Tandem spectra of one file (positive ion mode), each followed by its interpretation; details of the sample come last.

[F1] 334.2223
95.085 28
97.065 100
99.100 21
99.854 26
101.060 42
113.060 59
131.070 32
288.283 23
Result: Composition C16H32NO6+; not identified further. Elutes at 5.8 min. Energy setting: 30.
Assigned peaks: m/z 131.070 C6H11O3+; m/z 113.060 C6H9O2+; m/z 101.060 C5H9O2+; m/z 97.065 C6H9O+; m/z 95.085 C7H11+

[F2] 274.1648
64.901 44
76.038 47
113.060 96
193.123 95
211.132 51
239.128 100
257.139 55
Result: Composition C13H24NO5+; not identified further. Elutes at 5.9 min. Energy setting: 30.
Assigned peaks: m/z 257.139 C13H21O5+; m/z 239.128 C13H19O4+; m/z 211.132 C12H19O3+; m/z 113.060 C6H9O2+

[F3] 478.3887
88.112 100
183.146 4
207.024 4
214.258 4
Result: Composition C29H52NO4+; not identified further. Class: Steroids and steroid derivatives. Elutes at 5.8 min. Energy setting: 30.
Assigned peaks: m/z 88.112 C5H14N+

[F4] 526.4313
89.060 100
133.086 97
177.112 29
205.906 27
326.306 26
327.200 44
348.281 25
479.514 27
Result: Ion C27H60NO8+, likely [M+NH4]+ of C27H56O8; structure open. Class: Organooxygen compounds. Elutes at 5.9 min. Energy setting: 30.
Ranked candidates for C27H56O8 [M+NH4]+: CCCCCCCCCCCCCOCCOCCOCCOCCOCCOCCOCCO: 0.19; CCCCCCCCCCCC(C)OCCOCCOCCOCCOCCOCCOCCO (in silico): 0.10; not listed: 0.71
Assigned peaks: m/z 327.200 C14H31O8+

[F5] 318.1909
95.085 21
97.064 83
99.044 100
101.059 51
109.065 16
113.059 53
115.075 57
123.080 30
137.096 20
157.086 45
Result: Composition C15H28NO6+; not identified further. Elutes at 5.8 min. Energy setting: 30.
Assigned peaks: m/z 157.086 C8H13O3+; m/z 137.096 C9H13O+; m/z 123.080 C8H11O+; m/z 115.075 C6H11O2+; m/z 113.059 C6H9O2+; m/z 109.065 C7H9O+; m/z 101.059 C5H9O2+; m/z 99.044 C5H7O2+; m/z 97.064 C6H9O+; m/z 95.085 C7H11+

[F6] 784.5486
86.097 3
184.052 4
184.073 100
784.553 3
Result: Tentative composition C43H79NO9P+. Elutes at 5.8 min. Energy setting: 30.
Assigned peaks: m/z 784.553 C43H79NO9P+ (precursor); m/z 184.073 C5H15NO4P+

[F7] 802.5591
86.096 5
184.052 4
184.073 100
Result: Composition C43H81NO10P+; not identified further. Elutes at 5.9 min. Energy setting: 30.
Assigned peaks: m/z 184.073 C5H15NO4P+; m/z 86.096 C5H12N+

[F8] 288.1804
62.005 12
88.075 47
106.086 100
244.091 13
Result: Composition C14H26NO5+; not identified further. Elutes at 5.8 min. Energy setting: 30.
Assigned peaks: m/z 106.086 C4H12NO2+; m/z 88.075 C4H10NO+

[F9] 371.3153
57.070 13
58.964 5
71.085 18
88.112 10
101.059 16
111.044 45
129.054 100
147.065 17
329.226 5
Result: C22H42O4, seen as [M+H]+. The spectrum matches Di(2-ethylhexyl) adipate, CCCCC(CC)COC(=O)CCCCC(=O)OCC(CC)CCCC (MSI level 2). Belongs to Lipids and lipid-like molecules > Fatty Acyls. Elutes at 5.7 min. Energy setting: 30.
Assigned peaks: m/z 147.065 C6H11O4+; m/z 129.054 C6H9O3+; m/z 111.044 C6H7O2+; m/z 101.059 C5H9O2+; m/z 71.085 C5H11+; m/z 57.070 C4H9+ (piece *CCCC)

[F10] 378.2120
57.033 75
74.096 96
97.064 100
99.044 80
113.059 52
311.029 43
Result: Tentative composition C17H32NO8+. Elutes at 5.9 min. Energy setting: 30.
Assigned peaks: m/z 113.059 C6H9O2+; m/z 99.044 C5H7O2+; m/z 97.064 C6H9O+; m/z 74.096 C4H12N+; m/z 57.033 C3H5O+

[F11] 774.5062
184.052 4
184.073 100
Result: Fragments are those of a phosphatidylcholine. Mass fits PC 36:8, C44H72NO8P, as [M+H]+. Only the total of carbons and double bonds is known. Elutes at 5.8 min. Energy setting: 30.
Assigned peaks: m/z 184.073 C5H15NO4P+

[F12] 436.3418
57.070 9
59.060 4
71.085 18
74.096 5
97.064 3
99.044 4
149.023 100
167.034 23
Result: Ion C26H46NO4+, likely [M+NH4]+ of C26H42O4; structure open. Class: Benzene and substituted derivatives. Elutes at 5.8 min. Energy setting: 30.
Assigned peaks: m/z 167.034 C8H7O4+; m/z 149.023 C8H5O3+; m/z 99.044 C5H7O2+; m/z 71.085 C5H11+; m/z 57.070 C4H9+

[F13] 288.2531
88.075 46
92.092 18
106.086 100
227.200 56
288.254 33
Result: Lauryl diethanolamide, CCCCCCCCCCCC(=O)N(CCO)CCO or a close isomer (C16H33NO3, [M+H]+). Class: Fatty Acyls. Elutes at 5.7 min. Energy setting: 30.
Ranked candidates for C16H33NO3 [M+H]+: Lauryl diethanolamide, CCCCCCCCCCCC(=O)N(CCO)CCO: 0.16; not listed: 0.84
Assigned peaks: m/z 288.254 C16H34NO3+ (precursor); m/z 227.200 C14H27O2+; m/z 106.086 C4H12NO2+; m/z 88.075 C4H10NO+

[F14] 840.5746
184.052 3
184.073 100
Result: No annotation. Elutes at 5.8 min. Energy setting: 30.

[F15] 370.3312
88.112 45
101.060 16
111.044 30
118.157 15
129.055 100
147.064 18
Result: Composition C22H44NO3+; not identified further. Class: Fatty Acyls. Elutes at 5.7 min. Energy setting: 30.
Assigned peaks: m/z 129.055 C6H9O3+; m/z 111.044 C6H7O2+; m/z 101.060 C5H9O2+; m/z 88.112 C5H14N+

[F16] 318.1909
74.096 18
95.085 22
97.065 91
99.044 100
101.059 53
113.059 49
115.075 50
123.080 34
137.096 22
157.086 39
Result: Composition C15H28NO6+; not identified further. Elutes at 5.7 min. Energy setting: 30.
Assigned peaks: m/z 157.086 C8H13O3+; m/z 137.096 C9H13O+; m/z 123.080 C8H11O+; m/z 115.075 C6H11O2+; m/z 113.059 C6H9O2+; m/z 101.059 C5H9O2+; m/z 99.044 C5H7O2+; m/z 97.065 C6H9O+; m/z 95.085 C7H11+

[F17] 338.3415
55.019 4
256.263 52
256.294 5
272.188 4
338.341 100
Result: Composition C22H44NO+; not identified further. Elutes at 5.8 min. Energy setting: 30.
Ranked candidates for C22H43NO [M+H]+: N-cyclohexylhexadecanamide, CCCCCCCCCCCCCCCC(=O)NC1CCCCC1: 0.18; not listed: 0.82
Assigned peaks: m/z 338.341 C22H44NO+ (precursor); m/z 256.263 C16H34NO+; m/z 55.019 C3H3O+

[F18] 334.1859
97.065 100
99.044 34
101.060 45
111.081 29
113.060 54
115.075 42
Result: Composition C15H28NO7+; not identified further. Elutes at 5.9 min. Energy setting: 30.
Assigned peaks: m/z 115.075 C6H11O2+; m/z 113.060 C6H9O2+; m/z 111.081 C7H11O+; m/z 101.060 C5H9O2+; m/z 99.044 C5H7O2+; m/z 97.065 C6H9O+

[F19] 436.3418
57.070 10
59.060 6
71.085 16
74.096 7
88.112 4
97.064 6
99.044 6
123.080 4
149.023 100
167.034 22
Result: Ion C26H46NO4+, likely [M+NH4]+ of C26H42O4; structure open. Class: Benzene and substituted derivatives. Elutes at 5.9 min. Energy setting: 30.
Assigned peaks: m/z 167.034 C8H7O4+; m/z 149.023 C8H5O3+; m/z 123.080 C8H11O+; m/z 99.044 C5H7O2+; m/z 97.064 C6H9O+; m/z 71.085 C5H11+; m/z 57.070 C4H9+

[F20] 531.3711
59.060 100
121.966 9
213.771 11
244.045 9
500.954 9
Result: Not annotated. Elutes at 5.9 min. Energy setting: 30.

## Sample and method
Organism: Caenorhabditis elegans
Acquired on: Thermo Orbitrap ID-X Tribrid
Sample metadata: genotype: osm-8(dr170) mutant; method: positive mode lipidomics, C18; medium: NGM plates with OP50, 51 mM NaCl; time: day 1 adult; material: whole worms (day 1 adults); chromatography: Reversed phase; Thermo Accucore Vanquish C18+ UHPLC (100 x 2.1mm, 1.5um)
Study: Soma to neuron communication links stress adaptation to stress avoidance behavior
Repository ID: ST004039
